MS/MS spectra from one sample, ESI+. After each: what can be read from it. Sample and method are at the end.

Spectrum(spectrumId="F1", z="1+", precursor=495.3885, x=np.array([89.0601, 133.0859, 431.1377, 454.1535, 327.2005, 449.1484, 177.1119, 118.9674, 430.1357, 413.1266, 132.9957, 426.1312, 249.0902, 283.1742]), RelativeIntensity=np.array([1000, 606, 288, 192, 188, 180, 146, 101, 70, 58, 43, 39, 39, 39]), assignment=["C4H9O2+", "", "", "", "C14H31O8+ (C12H24 lost)", "", "", "", "", "", "", "", "", ""])
Result: Ion C26H55O8+, likely [M+H]+ of C26H54O8; structure open. Likely class: Organooxygen compounds. Eluted at 5.7 min.
Ranked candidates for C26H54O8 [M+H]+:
  Dodecylheptaglycol, CCCCCCCCCCCCOCCOCCOCCOCCOCCOCCOCCO: 41%
  CCCCCCCCCCCCOOCCOCCOCCOCCOCCOCCOCC: 4%
  none of these: 55%

Spectrum(spectrumId="F2", z="1+", precursor=339.1617, x=np.array([57.0706, 339.1614, 69.0704, 67.0548, 81.0704, 55.0549, 130.0775, 321.1524, 83.0860, 109.1016, 95.0860, 127.1115, 129.0695, 131.0855]), RelativeIntensity=np.array([1000, 794, 324, 281, 271, 266, 246, 241, 217, 209, 198, 176, 174, 165]), assignment=["C4H9+", "C18H27O4S+ (precursor)", "C5H9+", "C5H7+", "C6H9+", "C4H7+", "C10H10+•", "C18H25O3S+ (H2O lost)", "C6H11+", "C8H13+", "C7H11+", "C8H15O+", "C10H9+", "C10H11+"])
Result: The ion is C18H27O4S+. Eluted at 5.7 min.

Spectrum(spectrumId="F3", z="1+", precursor=128.0706, x=np.array([100.0760, 70.0657, 128.0705, 82.0656, 57.0454, 55.0549, 86.0603]), RelativeIntensity=np.array([1000, 543, 407, 250, 48, 42, 28]), assignment=["C5H10NO+ (CO lost)", "C4H8N+ (C2H2O2 lost)", "C6H10NO2+ (precursor)", "C5H8N+ (CH2O2 lost)", "", "C4H7+ (C2H3NO2 lost)", ""])
Result: The ion is C6H10NO2+. Eluted at 5.7 min.

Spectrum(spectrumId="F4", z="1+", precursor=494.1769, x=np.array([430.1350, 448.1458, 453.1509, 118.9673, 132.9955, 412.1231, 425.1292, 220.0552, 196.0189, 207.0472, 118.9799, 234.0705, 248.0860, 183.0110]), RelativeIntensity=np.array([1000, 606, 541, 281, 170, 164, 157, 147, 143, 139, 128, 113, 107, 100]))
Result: No confident match or formula. Eluted at 5.8 min.

Spectrum(spectrumId="F5", z="1+", precursor=241.2633, x=np.array([241.2632, 200.2370, 57.0705, 56.0502, 73.0765, 128.0156, 71.0860, 127.0123, 223.0888, 182.0624, 210.0570, 85.1015]), RelativeIntensity=np.array([1000, 680, 103, 85, 59, 52, 46, 45, 31, 25, 18, 17]), assignment=["C15H33N2+ (precursor)", "C13H30N+ (C2H3N lost)", "C4H9+ (C11H24N2 lost)", "C3H6N+ (C12H27N lost)", "C3H9N2+ (C12H24 lost)", "", "C5H11+ (C10H22N2 lost)", "", "", "", "", ""])
Result: The ion is C15H33N2+. Eluted at 5.9 min.

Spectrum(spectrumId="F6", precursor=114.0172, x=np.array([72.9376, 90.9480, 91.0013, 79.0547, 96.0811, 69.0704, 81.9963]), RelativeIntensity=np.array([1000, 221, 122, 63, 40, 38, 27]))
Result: Not annotated. Eluted at 5.9 min.

Spectrum(spectrumId="F7", z="1+", precursor=84.0812, x=np.array([84.0812, 56.0502, 55.0549, 69.0578, 67.0549, 82.0656]), RelativeIntensity=np.array([1000, 411, 48, 40, 25, 19]), assignment=["C5H10N+ (precursor)", "C3H6N+ (C2H4 lost)", "C4H7+ (CH3N lost)", "", "C5H7+ (NH3 lost)", ""])
Result: The ion is C5H10N+. Eluted at 6.0 min.
Ranked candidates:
  Prolinol, OCC1CCCN1 as [M+H-H2O]+: 14%
  piperidin-3-ol, OC1CCCNC1 as [M+H-H2O]+: 10%
  Tetrahydropyridine, C1=CNCCC1 as [M+H]+: 5%
  none of these: 71%

Spectrum(spectrumId="F8", z="1+", precursor=203.2227, x=np.array([112.1122, 129.1385, 84.0811, 203.2228, 58.0658, 72.0813]), RelativeIntensity=np.array([1000, 756, 288, 141, 112, 68]), assignment=["", "C7H17N2+ (C3H10N2 lost)", "C5H10N+ (C5H17N3 lost)", "C10H27N4+ (precursor)", "C3H8N+ (C7H19N3 lost)", "C4H10N+ (C6H17N3 lost)"])
Result: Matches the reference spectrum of Spermine. Formula C10H26N4, ion [M+H]+, structure NCCCNCCCCNCCCN. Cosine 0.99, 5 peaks. Eluted at 6.0 min.

Spectrum(spectrumId="F9", z="1+", precursor=540.4470, x=np.array([89.0600, 133.0858, 327.2003, 86.0968, 84.0812, 70.0657, 110.0714, 177.1118, 129.1022, 72.0813, 57.0705, 283.1749, 120.0807, 221.1375]), RelativeIntensity=np.array([1000, 680, 628, 291, 278, 260, 237, 186, 90, 56, 46, 44, 44, 44]), assignment=["", "", "C14H31O8+", "", "", "", "", "", "", "", "C4H9+", "C12H27O7+", "", ""])
Result: The ion is C28H62NO8+. Eluted at 6.0 min.

Spectrum(spectrumId="F10", z="1+", precursor=228.2318, x=np.array([228.2318, 60.0450, 57.0705, 71.0861, 85.1016, 183.1741, 72.0449, 116.1070, 58.0658, 95.0858, 69.0704, 81.0703, 55.0549, 102.0916]), RelativeIntensity=np.array([1000, 190, 124, 49, 21, 16, 12, 12, 11, 9, 9, 9, 9, 9]), assignment=["C14H30NO+ (precursor)", "C2H6NO+ (C12H24 lost)", "C4H9+ (C10H21NO lost)", "C5H11+ (C9H19NO lost)", "C6H13+ (C8H17NO lost)", "C12H23O+ (C2H7N lost)", "C3H6NO+ (C11H24 lost)", "C6H14NO+ (C8H16 lost)", "C3H8N+ (C11H22O lost)", "C7H11+ (C7H19NO lost)", "C5H9+ (C9H21NO lost)", "C6H9+ (C8H21NO lost)", "C4H7+ (C10H23NO lost)", "C5H12NO+ (C9H18 lost)"])
Result: The ion is C14H30NO+. Eluted at 6.0 min.

Spectrum(spectrumId="F11", z="1+", precursor=394.3521, x=np.array([195.1225, 89.0600, 133.0858, 84.0811, 57.0707, 151.0967, 70.0657, 200.2375, 110.0716, 120.0808, 177.1120, 107.0704, 84.0450, 86.0969]), RelativeIntensity=np.array([1000, 644, 270, 70, 63, 55, 52, 51, 47, 45, 41, 38, 35, 34]), assignment=["C8H19O5+ (C13H29N lost)", "", "", "", "C4H9+", "C6H15O4+", "", "C13H30N+ (C8H18O5 lost)", "", "", "", "", "", ""])
Result: Ion C21H48NO5+, likely [M+NH4]+ of C21H44O5; structure open. Eluted at 6.1 min.
Ranked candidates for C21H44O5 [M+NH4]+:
  2-[2-[2-(2-tridecoxyethoxy)ethoxy]ethoxy]ethanol, CCCCCCCCCCCCCOCCOCCOCCOCCO: 13%
  2-[2-[2-(2-tridecan-7-yloxyethoxy)ethoxy]ethoxy]ethanol, CCCCCCC(CCCCCC)OCCOCCOCCOCCO: 6%
  CCCCCCCCCCCC(C)OCCOCCOCCOCCO (in silico): 4%
  none of these: 77%

Spectrum(spectrumId="F12", z="1+", precursor=278.1898, x=np.array([278.1895, 91.0546, 105.0701, 233.1319, 117.0699, 191.0849, 218.1087, 84.0812, 205.1007, 155.0853, 236.9388, 129.0701, 203.0855, 204.0931]), RelativeIntensity=np.array([1000, 450, 397, 278, 271, 181, 115, 113, 107, 68, 67, 59, 51, 44]), assignment=["C20H24N+ (precursor)", "C7H7+ benzyl/tropylium", "C8H9+ (C12H15N lost)", "C18H17+ (C2H7N lost)", "C9H9+ (C11H15N lost)", "C15H11+ (C5H13N lost)", "C17H14+•", "C5H10N+ (C15H14 lost)", "C16H13+ (C4H11N lost)", "C12H11+ (C8H13N lost)", "", "C10H9+ (C10H15N lost)", "", ""])
Result: [M+H]+, C20H23N, CN(C)CCC=C1c2ccccc2CCc2ccccc21, Amitriptyline [level 2]. Eluted at 6.4 min.

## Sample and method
Mass spectrometer: q-exactive plus
Run type: pooled QC
Data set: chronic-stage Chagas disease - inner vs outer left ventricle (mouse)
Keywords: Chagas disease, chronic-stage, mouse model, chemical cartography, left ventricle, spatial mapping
